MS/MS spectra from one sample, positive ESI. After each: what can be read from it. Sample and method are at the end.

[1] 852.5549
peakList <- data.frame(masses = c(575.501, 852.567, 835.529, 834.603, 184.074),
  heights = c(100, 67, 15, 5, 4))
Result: Level 3: PI 34:2 | C43H79O13P | [M+NH4]+. Only the total of carbons and double bonds is known. RT 321 s.
Annotated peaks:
- 852.567 C43H83NO13P+ (precursor)
- 835.529 C43H80O13P+ loss of NH3
- 575.501 C37H67O4+

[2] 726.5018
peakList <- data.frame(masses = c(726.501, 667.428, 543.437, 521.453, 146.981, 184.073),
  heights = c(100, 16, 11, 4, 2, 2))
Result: Lipid PC 30:1 (C38H74NO8P, [M+Na]+); chains and positions are not fixed. (p = 0.98). RT 322 s.
Annotated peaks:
- 726.501 C38H74NNaO8P+ (precursor)
- 667.428 C35H65NaO8P+ loss of C3H9N
- 146.981 C2H5NaO4P+

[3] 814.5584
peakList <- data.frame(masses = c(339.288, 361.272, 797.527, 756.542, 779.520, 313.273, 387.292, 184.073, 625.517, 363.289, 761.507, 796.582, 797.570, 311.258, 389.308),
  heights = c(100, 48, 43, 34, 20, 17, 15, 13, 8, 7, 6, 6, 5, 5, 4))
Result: C44H81NO10P+; most likely C44H77O10P as [M+NH4]+. No structure assigned. (p = 0.97). RT 323 s.
Annotated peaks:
- 779.520 C44H76O9P+ loss of H2O + NH3
- 761.507 C44H74O8P+ loss of 2 H2O + NH3
- 387.292 C28H37N+•
- 363.289 C23H39O3+
- 361.272 C23H37O3+
- 339.288 C21H39O3+
- 313.273 C19H37O3+
- 311.258 C19H35O3+
- 184.073 C5H15NO4P+

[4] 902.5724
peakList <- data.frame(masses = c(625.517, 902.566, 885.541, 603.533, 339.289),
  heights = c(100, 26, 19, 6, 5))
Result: C47H85NO13P+; most likely C47H81O13P as [M+NH4]+. No structure assigned. (p = 1.00). RT 329 s.
Annotated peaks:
- 902.566 C47H85NO13P+ (precursor)
- 603.533 C39H71O4+
- 339.289 C21H39O3+

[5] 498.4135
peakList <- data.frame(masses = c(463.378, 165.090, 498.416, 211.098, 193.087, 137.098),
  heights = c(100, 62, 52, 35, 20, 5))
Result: C29H56NO5+; most likely C29H52O5 as [M+NH4]+. No structure assigned. (p = 0.98). RT 332 s.
Annotated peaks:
- 498.416 C29H56NO5+ (precursor)
- 463.378 C29H51O4+ loss of H2O + NH3
- 211.098 C11H15O4+
- 193.087 C11H13O3+
- 165.090 C10H13O2+

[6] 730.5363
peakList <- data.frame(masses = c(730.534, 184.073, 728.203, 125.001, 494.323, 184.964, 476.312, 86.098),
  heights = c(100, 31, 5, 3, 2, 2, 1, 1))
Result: PC 32:2, C40H76NO8P, [M+H]+; phosphatidylcholine by its class-specific fragments. RT 333 s.
Annotated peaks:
- 730.534 C40H77NO8P+ (precursor)
- 494.323 C24H49NO7P+
- 476.312 C24H47NO6P+
- 184.073 C5H15NO4P+

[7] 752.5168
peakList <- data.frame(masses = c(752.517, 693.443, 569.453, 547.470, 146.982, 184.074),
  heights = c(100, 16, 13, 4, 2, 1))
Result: C40H76NNaO8P+; most likely C40H76NO8P as [M+Na]+. No structure assigned. (p = 0.98). RT 333 s.
Annotated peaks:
- 752.517 C40H76NNaO8P+ (precursor)
- 693.443 C37H67NaO8P+ loss of C3H9N
- 146.982 C2H5NaO4P+

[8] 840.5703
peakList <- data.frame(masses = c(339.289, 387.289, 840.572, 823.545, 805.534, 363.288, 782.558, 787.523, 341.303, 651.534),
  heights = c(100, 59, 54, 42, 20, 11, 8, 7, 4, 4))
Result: C46H83NO10P+; most likely C46H79O10P as [M+NH4]+. No structure assigned. (p = 0.99). RT 335 s.
Annotated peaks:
- 840.572 C46H83NO10P+ (precursor)
- 823.545 C46H80O10P+ loss of NH3
- 805.534 C46H78O9P+ loss of H2O + NH3
- 787.523 C46H76O8P+ loss of 2 H2O + NH3
- 387.289 C25H39O3+
- 363.288 C23H39O3+
- 341.303 C21H41O3+
- 339.289 C21H39O3+

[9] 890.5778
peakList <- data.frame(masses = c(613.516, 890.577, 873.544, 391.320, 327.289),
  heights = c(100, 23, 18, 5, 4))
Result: Fragments are those of a phosphatidylinositol. Mass fits PI 37:4, C46H81O13P, as [M+NH4]+. RT 339 s.
Annotated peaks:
- 890.577 C46H85NO13P+ (precursor)
- 873.544 C46H82O13P+ loss of NH3
- 613.516 C40H69O4+
- 391.320 C25H43O3+
- 327.289 C20H39O3+

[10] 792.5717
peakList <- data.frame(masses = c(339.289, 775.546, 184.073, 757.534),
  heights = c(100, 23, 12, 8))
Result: C42H83NO10P+; most likely C42H79O10P as [M+NH4]+. No structure assigned. (p = 0.97). RT 344 s.
Annotated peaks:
- 775.546 C42H80O10P+ loss of NH3
- 757.534 C42H78O9P+ loss of H2O + NH3
- 339.289 C21H39O3+
- 184.073 C5H15NO4P+

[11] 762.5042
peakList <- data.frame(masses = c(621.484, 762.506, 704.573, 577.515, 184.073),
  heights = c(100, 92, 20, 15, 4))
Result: PE 38:7, C43H72NO8P, [M+H]+; phosphatidylethanolamine by its class-specific fragments. RT 345 s.
Annotated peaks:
- 762.506 C43H73NO8P+ (precursor)
- 577.515 C37H69O4+

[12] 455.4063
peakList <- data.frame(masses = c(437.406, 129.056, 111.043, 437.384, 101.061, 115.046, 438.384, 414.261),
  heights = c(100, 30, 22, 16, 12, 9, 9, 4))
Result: Unknown. RT 347 s.

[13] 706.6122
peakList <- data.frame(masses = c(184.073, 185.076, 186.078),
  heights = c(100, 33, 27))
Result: No annotation. RT 348 s.

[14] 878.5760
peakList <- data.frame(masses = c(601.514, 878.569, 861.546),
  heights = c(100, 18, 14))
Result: C45H85NO13P+; most likely C45H81O13P as [M+NH4]+. No structure assigned. Likely class: Glycerophospholipids. (p = 1.00). RT 349 s.
Annotated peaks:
- 878.569 C45H85NO13P+ (precursor)
- 861.546 C45H82O13P+ loss of NH3

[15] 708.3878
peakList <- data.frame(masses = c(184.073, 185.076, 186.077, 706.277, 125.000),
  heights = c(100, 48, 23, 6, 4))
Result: Unknown. RT 353 s.

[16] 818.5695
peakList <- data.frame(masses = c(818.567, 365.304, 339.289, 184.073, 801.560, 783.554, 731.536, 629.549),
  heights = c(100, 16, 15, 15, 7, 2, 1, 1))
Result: The ion is best explained as C47H81NO8P+. RT 354 s.
Annotated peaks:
- 818.567 C47H81NO8P+ (precursor)
- 783.554 C47H78NO6P+•
- 731.536 C44H76O6P+ loss of C3H5NO2
- 629.549 C41H73O4+
- 365.304 C23H41O3+
- 339.289 C21H39O3+
- 184.073 C5H15NO4P+

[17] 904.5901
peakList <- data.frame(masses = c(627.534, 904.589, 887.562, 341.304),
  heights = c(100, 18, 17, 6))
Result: C47H87NO13P+; most likely C47H83O13P as [M+NH4]+. No structure assigned. (p = 0.99). RT 357 s.
Annotated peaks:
- 904.589 C47H87NO13P+ (precursor)
- 887.562 C47H84O13P+ loss of NH3
- 627.534 C41H71O4+
- 341.304 C21H41O3+

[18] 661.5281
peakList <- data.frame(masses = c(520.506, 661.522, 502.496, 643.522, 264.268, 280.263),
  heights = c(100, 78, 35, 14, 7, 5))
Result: C36H73N2O6P, [M+H]+: PE-Cer 34:1;O2 or an isomer (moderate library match). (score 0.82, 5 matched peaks). RT 357 s.
Annotated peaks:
- 661.522 C36H74N2O6P+ (precursor)
- 520.506 C34H66NO2+
- 502.496 C34H64NO+
- 280.263 C18H34NO+
- 264.268 C18H34N+

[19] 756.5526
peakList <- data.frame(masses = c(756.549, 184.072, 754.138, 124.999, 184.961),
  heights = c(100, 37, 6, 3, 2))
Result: Fragments are those of a phosphatidylcholine. Mass fits PC 34:3, C42H78NO8P, as [M+H]+. RT 358 s.
Annotated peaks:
- 756.549 C42H79NO8P+ (precursor)
- 184.072 C5H15NO4P+
- 124.999 C2H6O4P+

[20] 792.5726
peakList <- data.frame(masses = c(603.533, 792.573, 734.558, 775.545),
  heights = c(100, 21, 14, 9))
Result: phosphatidylglycerol (or its isomer BMP); PG 36:2; C42H79O10P; [M+NH4]+. RT 366 s.
Annotated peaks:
- 792.573 C42H83NO10P+ (precursor)
- 775.545 C42H80O10P+ loss of NH3
- 603.533 C39H71O4+

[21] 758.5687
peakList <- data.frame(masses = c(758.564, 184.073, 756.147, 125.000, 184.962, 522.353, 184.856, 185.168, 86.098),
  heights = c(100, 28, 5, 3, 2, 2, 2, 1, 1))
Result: Level 3: PC 34:2 | C42H80NO8P | [M+H]+. RT 368 s.
Annotated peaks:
- 758.564 C42H81NO8P+ (precursor)
- 522.353 C26H53NO7P+
- 184.073 C5H15NO4P+
- 125.000 C2H6O4P+

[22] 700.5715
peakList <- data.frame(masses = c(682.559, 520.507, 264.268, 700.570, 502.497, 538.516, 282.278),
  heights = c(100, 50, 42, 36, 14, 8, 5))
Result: Head-group and chain ions give hexosylceramide: HexCer 18:1;O2/16:0, C40H77NO8, [M+H]+. RT 370 s.
Annotated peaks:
- 700.570 C40H78NO8+ (precursor)
- 682.559 C40H76NO7+ loss of H2O
- 538.516 C34H68NO3+
- 520.507 C34H66NO2+
- 502.497 C34H64NO+
- 282.278 C18H36NO+
- 264.268 C18H34N+

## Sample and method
Species: Homo sapiens
Genotype: empty vector
Treatment: BSA-oleic acid
Medium: delipidated serum DMEM
Dose: 200 uM
Method: positive mode QTOF
Time: 24 hours
Strain: HuH-7_Lok
Material: cells
Project: Metabolomics Workbench ST000680 - GNPS - Functional genomics study on Non Alcoholic fatty liver disease (NAFLD) - part III
MassIVE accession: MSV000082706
